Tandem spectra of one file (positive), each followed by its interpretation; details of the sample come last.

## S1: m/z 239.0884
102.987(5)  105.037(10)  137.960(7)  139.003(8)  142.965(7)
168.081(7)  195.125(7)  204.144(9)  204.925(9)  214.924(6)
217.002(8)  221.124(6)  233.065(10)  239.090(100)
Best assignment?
Unassigned. Observed at 52 s.

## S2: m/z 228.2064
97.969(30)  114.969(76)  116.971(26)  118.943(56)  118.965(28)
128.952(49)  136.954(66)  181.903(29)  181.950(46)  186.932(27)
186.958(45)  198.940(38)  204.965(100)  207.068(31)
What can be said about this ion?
No annotation. Observed at 100 s.

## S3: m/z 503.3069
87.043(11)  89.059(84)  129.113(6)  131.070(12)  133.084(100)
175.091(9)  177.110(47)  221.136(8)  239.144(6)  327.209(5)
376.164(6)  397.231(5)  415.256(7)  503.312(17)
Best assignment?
Tentative: undecaethylene glycol (C22H46O12, [M+H]+), OCCOCCOCCOCCOCCOCCOCCOCCOCCOCCOCCO, or a close isomer. (Organooxygen compounds). Observed at 51 s.
Peaks: m/z 87.043 C4H7O2+; m/z 89.059 C4H9O2+; m/z 131.070 C6H11O3+; m/z 133.084 C6H13O3+; m/z 177.110 C8H17O4+; m/z 221.136 C10H21O5+

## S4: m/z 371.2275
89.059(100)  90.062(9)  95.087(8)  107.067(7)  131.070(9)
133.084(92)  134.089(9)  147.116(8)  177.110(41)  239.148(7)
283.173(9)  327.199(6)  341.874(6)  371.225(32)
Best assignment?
The ion is C16H35O9+. Likely class: Organooxygen compounds. Observed at 48 s.
Peaks: m/z 89.059 C4H9O2+; m/z 131.070 C6H11O3+; m/z 133.084 C6H13O3+; m/z 147.116 C11H15+; m/z 177.110 C8H17O4+; m/z 239.148 C10H23O6+; m/z 283.173 C12H27O7+ (loss of C4H8O2); m/z 327.199 C14H31O8+ (loss of C2H4O); m/z 371.225 precursor

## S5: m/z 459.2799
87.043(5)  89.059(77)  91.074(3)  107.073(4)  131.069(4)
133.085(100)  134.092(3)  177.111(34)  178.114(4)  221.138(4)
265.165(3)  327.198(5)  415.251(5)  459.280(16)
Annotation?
Formula C20H42O11, ion [M+H]+. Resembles decaethylene glycol (OCCOCCOCCOCCOCCOCCOCCOCCOCCOCCO) but not peak for peak; possibly an isomer. (Organic oxygen compounds > Organooxygen compounds). Observed at 135 s.
Peaks: m/z 87.043 C4H7O2+; m/z 89.059 C4H9O2+; m/z 91.074 C4H11O2+; m/z 131.069 C6H11O3+; m/z 133.085 C6H13O3+; m/z 177.111 C8H17O4+; m/z 221.138 C10H21O5+; m/z 327.198 C14H31O8+; m/z 415.251 C18H39O10+ (loss of C2H4O); m/z 459.280 precursor

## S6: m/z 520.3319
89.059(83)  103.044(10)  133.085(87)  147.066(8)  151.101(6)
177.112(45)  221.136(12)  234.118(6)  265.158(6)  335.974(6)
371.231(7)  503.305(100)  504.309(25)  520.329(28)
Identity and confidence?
The ion is C22H50NO12+. Likely class: Organooxygen compounds. Observed at 52 s.
Peaks: m/z 89.059 C4H9O2+; m/z 133.085 C6H13O3+; m/z 177.112 C11H15NO+•; m/z 221.136 C10H21O5+; m/z 265.158 C19H21O+; m/z 503.305 C22H47O12+ (loss of NH3); m/z 520.329 precursor

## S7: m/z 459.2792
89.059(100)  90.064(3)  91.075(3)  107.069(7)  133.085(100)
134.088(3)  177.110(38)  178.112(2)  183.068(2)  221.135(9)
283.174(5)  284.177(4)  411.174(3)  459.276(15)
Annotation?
Formula C20H42O11, ion [M+H]+. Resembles decaethylene glycol (C(COCCOCCOCCOCCOCCO)OCCOCCOCCOCCO) but not peak for peak; possibly an isomer. Class: Organic oxygen compounds > Organooxygen compounds. Observed at 42 s.
Peaks: m/z 89.059 C4H9O2+; m/z 91.075 C4H11O2+; m/z 107.069 C4H11O3+; m/z 133.085 C6H13O3+; m/z 177.110 C8H17O4+; m/z 283.174 C12H27O7+; m/z 459.276 precursor

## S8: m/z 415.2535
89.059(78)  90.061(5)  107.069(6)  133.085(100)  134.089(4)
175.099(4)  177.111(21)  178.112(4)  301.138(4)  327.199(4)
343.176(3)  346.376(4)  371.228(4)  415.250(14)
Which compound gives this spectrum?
Level 3: C18H38O10 | [M+H]+ | Nonaethylene glycol or isomer | C(O)COCCOCCOCCOCCOCCOCCOCCOCCO. (Organooxygen compounds). Observed at 95 s.
Peaks: m/z 89.059 C4H9O2+; m/z 107.069 C4H11O3+; m/z 133.085 C6H13O3+; m/z 177.111 C8H17O4+; m/z 327.199 C14H31O8+ (loss of C4H8O2); m/z 415.250 precursor

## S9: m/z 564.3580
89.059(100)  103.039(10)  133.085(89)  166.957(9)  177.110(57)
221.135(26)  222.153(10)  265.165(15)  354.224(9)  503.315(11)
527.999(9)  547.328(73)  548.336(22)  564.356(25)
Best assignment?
[M+NH4]+ of C24H50O13: dodecaethylene glycol, OCCOCCOCCOCCOCCOCCOCCOCCOCCOCCOCCOCCO. Likely class: Organooxygen compounds. Observed at 78 s.
Peaks: m/z 89.059 C4H9O2+; m/z 133.085 C6H13O3+; m/z 177.110 C8H17O4+; m/z 265.165 C15H23NO3+•; m/z 547.328 C24H51O13+ (loss of NH3); m/z 564.356 precursor
Chance of each structure for C24H50O13 [M+NH4]+: dodecaethylene glycol, OCCOCCOCCOCCOCCOCCOCCOCCOCCOCCOCCOCCO: 0.91; none of these: 0.09

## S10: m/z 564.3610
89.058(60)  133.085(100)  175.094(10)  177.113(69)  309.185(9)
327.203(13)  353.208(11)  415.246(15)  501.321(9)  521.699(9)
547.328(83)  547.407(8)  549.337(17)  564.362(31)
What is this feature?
The ion is C24H54NO13+. Likely class: Organooxygen compounds. Observed at 86 s.
Peaks: m/z 89.058 C4H9O2+; m/z 133.085 C6H13O3+; m/z 175.094 C8H15O4+; m/z 177.113 C11H15NO+•; m/z 309.185 C21H25O2+; m/z 501.321 C23H49O11+ (loss of CH5NO2); m/z 547.328 C24H51O13+ (loss of NH3)

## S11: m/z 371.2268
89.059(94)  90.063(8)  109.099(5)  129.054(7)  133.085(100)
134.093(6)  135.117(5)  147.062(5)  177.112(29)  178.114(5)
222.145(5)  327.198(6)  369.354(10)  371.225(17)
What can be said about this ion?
The ion is C16H35O9+. Likely class: Organooxygen compounds. Observed at 47 s.
Peaks: m/z 89.059 C4H9O2+; m/z 129.054 C6H9O3+; m/z 133.085 C6H13O3+; m/z 177.112 C8H17O4+; m/z 327.198 C14H31O8+ (loss of C2H4O); m/z 371.225 precursor

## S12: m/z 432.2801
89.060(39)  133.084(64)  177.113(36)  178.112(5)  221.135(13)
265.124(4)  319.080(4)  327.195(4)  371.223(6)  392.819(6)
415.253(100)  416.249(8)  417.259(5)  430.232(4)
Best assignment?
The ion is C18H42NO10+. Likely class: Organooxygen compounds. Observed at 103 s.
Peaks: m/z 89.060 C4H9O2+; m/z 133.084 C6H13O3+; m/z 177.113 C11H15NO+•; m/z 371.223 C16H35O9+ (loss of C2H7NO); m/z 415.253 C18H39O10+ (loss of NH3)

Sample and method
Sample origin: Homo sapiens
Acquired on: maXis
Extract: 90% ethanol
Material: feces (swab extract)
Data set: AMG 500 09202016
Accession: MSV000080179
